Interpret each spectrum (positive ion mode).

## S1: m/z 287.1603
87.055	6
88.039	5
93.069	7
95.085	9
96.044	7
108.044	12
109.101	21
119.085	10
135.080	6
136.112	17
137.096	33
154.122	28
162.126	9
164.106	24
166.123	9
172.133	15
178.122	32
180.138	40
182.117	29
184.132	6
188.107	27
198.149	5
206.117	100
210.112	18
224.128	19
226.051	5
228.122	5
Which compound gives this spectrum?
C13H23N2O5+; most likely C13H22N2O5 as [M+H]+. No structure assigned. Likely class: Carboxylic acids and derivatives. (p = 0.94). Elutes at 353 s.

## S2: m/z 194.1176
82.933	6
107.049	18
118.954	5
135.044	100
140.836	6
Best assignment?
Ion formula C11H16NO2+; adduct and structure open. (p = 0.99). Elutes at 355 s.

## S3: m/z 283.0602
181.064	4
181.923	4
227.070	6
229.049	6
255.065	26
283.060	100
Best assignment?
Ion formula C16H11O5+; adduct and structure open. (p = 1.00). Elutes at 407 s.

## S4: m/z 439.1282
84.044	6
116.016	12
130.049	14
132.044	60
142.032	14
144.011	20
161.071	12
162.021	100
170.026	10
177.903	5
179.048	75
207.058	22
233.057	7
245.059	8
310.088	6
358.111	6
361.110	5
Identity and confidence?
C18H23N4O7S+; most likely C18H22N4O7S as [M+H]+. No structure assigned. Likely class: Carboxylic acids and derivatives. (p = 0.94). Elutes at 412 s.

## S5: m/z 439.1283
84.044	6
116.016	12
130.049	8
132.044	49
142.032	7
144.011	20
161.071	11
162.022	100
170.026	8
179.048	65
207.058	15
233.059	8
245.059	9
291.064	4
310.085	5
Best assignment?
C18H23N4O7S+; most likely C18H22N4O7S as [M+H]+. No structure assigned. Likely class: Carboxylic acids and derivatives. (p = 0.94). Elutes at 415 s.

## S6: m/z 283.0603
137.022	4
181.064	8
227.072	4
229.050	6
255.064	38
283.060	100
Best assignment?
Ion formula C16H11O5+; adduct and structure open. (p = 1.00). Elutes at 416 s.

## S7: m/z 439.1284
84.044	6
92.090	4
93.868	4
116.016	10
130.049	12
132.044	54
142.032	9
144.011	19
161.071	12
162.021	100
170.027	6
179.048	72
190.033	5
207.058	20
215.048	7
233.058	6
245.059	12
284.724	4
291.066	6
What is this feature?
C18H23N4O7S+; most likely C18H22N4O7S as [M+H]+. No structure assigned. Likely class: Carboxylic acids and derivatives. (p = 0.94). Elutes at 418 s.

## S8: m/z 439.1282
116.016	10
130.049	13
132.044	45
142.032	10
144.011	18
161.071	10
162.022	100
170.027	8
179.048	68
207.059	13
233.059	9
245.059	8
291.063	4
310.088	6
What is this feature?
C18H23N4O7S+; most likely C18H22N4O7S as [M+H]+. No structure assigned. Likely class: Carboxylic acids and derivatives. (p = 0.94). Elutes at 422 s.

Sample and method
Organism: Sorghum bicolor
Instrument: Orbitrap Fusion
Study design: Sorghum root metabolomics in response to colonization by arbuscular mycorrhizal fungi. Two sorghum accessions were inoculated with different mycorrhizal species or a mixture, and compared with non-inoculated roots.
Material: root
Method: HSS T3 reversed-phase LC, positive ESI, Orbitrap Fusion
Strain: accession PI29
Title: Sorghum Root Metabolomics
